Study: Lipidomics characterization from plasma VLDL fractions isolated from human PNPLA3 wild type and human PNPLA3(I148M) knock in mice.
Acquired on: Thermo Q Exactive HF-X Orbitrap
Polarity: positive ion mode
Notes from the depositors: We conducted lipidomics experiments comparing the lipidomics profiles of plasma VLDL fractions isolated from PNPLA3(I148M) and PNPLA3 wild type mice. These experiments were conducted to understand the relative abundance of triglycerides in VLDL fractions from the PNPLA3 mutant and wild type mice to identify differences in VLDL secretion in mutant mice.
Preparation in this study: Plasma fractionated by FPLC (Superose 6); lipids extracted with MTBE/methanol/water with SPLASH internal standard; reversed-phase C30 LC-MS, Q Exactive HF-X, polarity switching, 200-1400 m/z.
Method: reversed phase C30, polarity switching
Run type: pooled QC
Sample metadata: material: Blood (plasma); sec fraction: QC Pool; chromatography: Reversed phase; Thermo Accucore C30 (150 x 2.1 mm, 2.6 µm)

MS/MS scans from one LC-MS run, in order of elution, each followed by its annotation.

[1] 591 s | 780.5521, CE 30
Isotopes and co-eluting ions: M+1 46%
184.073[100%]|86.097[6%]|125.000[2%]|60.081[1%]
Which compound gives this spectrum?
Likely formula C44H78NO8P ([M+H]+, ion C44H79NO8P+). Class: Glycerophospholipids.
Peaks:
86.097: C5H12N+
184.073: C5H15NO4P+

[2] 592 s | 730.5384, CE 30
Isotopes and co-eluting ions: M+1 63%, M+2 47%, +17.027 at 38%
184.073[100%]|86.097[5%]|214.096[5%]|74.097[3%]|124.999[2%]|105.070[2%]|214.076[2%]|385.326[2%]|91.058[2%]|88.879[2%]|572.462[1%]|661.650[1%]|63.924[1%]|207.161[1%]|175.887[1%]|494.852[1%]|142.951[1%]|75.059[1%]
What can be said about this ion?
phosphatidylcholine; PC 32:2; C40H76NO8P; [M+H]+.
Peaks:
86.097: C5H12N+
184.073: C5H15NO4P+

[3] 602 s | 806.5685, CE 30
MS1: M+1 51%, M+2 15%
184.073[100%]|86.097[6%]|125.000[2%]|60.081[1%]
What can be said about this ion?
[M+H]+ of PC 38:6, C46H80NO8P.
Peaks:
86.097: C5H12N+
184.073: C5H15NO4P+

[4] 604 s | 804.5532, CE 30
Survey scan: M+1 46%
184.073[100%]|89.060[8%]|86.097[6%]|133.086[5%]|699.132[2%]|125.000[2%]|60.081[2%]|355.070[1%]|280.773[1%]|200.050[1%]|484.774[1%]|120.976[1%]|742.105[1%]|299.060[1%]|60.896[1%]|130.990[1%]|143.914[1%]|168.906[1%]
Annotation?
phosphatidylcholine; PC 38:7; C46H78NO8P; [M+H]+.
Peaks:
86.097: C5H12N+
184.073: C5H15NO4P+

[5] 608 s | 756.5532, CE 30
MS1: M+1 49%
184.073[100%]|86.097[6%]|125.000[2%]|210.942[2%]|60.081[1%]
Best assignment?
Lipid: PC 34:3 (C42H78NO8P, [M+H]+).
Peaks:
86.097: C5H12N+
184.073: C5H15NO4P+

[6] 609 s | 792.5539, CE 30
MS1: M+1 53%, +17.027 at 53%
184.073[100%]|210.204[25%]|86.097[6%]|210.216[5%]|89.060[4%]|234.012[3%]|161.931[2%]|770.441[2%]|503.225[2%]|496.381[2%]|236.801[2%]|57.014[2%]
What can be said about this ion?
Formula only (level 4): ion C45H79NO8P+; adduct uncertain.
Peaks:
86.097: C5H12N+
184.073: C5H15NO4P+

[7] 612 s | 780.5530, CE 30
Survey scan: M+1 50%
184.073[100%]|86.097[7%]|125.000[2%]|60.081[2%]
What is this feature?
Likely formula C44H78NO8P ([M+H]+, ion C44H79NO8P+). Class: Glycerophospholipids.
Peaks:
86.097: C5H12N+
184.073: C5H15NO4P+

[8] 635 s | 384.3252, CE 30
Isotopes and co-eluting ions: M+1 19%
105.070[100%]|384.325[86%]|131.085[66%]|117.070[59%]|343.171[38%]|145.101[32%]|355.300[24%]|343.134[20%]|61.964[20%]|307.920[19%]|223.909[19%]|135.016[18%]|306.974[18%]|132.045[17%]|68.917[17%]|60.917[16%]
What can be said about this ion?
The ion is C26H42NO+.
Peaks:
105.070: C8H9+
117.070: C9H9+
131.085: C10H11+
132.045: C8H6NO+
145.101: C11H13+
355.300: C25H39O+ (loss of CH3N)
384.325: C26H42NO+ precursor

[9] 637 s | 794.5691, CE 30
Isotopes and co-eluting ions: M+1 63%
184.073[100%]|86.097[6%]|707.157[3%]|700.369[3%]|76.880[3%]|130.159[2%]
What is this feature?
Tentative composition C45H81NO8P+. Class: Glycerophospholipids.
Peaks:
86.097: C5H12N+
184.073: C5H15NO4P+

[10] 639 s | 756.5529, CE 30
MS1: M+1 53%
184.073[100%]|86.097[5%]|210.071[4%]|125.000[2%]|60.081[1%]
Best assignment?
Fragments are those of a phosphatidylcholine. Mass fits PC 34:3, C42H78NO8P, as [M+H]+. Only the total of carbons and double bonds is known.
Peaks:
86.097: C5H12N+
184.073: C5H15NO4P+

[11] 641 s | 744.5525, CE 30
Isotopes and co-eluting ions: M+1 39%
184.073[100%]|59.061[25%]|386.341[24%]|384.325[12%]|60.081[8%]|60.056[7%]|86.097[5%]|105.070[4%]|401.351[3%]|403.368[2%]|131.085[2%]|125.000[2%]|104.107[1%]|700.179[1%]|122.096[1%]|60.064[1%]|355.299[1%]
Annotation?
The ion is C41H79NO8P+. Class: Glycerophospholipids.
Peaks:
60.081: C3H10N+
86.097: C5H12N+
105.070: C8H9+
184.073: C5H15NO4P+

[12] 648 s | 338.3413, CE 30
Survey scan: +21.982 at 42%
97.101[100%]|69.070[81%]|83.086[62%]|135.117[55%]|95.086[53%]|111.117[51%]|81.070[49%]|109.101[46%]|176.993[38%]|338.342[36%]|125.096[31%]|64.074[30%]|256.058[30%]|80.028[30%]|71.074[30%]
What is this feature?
The ion is C22H44NO+.
Peaks:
69.070: C5H9+
81.070: C6H9+
83.086: C6H11+
95.086: C7H11+
97.101: C7H13+
109.101: C8H13+
111.117: C8H15+
125.096: C8H13O+
135.117: C10H15+
338.342: C22H44NO+ precursor

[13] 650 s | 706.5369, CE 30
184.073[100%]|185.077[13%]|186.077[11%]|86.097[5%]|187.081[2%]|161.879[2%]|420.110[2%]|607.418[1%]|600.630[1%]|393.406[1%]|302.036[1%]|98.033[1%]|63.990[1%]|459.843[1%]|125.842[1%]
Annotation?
[M+H]+ of PC 30:0, C38H76NO8P (rule-based lipid annotation).
Peaks:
86.097: C5H12N+
184.073: C5H15NO4P+

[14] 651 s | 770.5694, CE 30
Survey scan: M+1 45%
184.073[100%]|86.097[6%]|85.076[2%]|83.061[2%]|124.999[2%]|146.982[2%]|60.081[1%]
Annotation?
The ion is C43H81NO8P+. Class: Glycerophospholipids.
Peaks:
86.097: C5H12N+
184.073: C5H15NO4P+

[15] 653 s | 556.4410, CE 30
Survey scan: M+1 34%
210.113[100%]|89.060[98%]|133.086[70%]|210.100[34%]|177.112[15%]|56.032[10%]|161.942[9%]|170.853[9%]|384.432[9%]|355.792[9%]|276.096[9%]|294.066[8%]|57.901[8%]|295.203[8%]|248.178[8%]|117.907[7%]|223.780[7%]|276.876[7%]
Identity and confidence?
The ion is C28H62NO9+.
Peaks:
89.060: C4H9O2+
133.086: C6H13O3+
177.112: C8H17O4+
210.113: C11H16NO3+

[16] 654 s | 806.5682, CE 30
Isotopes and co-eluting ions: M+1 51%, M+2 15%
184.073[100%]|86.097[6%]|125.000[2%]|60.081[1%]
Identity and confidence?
[M+H]+ of PC 38:6, C46H80NO8P.
Peaks:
86.097: C5H12N+
184.073: C5H15NO4P+

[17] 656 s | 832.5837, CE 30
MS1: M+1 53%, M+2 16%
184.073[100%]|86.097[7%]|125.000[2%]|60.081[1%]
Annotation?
Likely formula C48H82NO8P ([M+H]+, ion C48H83NO8P+). Class: Glycerophospholipids.
Peaks:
86.097: C5H12N+
184.073: C5H15NO4P+

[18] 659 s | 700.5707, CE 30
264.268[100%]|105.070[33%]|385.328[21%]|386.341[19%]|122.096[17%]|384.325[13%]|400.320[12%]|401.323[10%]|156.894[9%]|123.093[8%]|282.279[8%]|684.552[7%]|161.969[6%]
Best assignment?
Head-group and chain ions give hexosylceramide: HexCer 18:1;O2/16:0, C40H77NO8, [M+H]+.
Peaks:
105.070: C8H9+
122.096: C8H12N+
264.268: C18H34N+
282.279: C18H36NO+
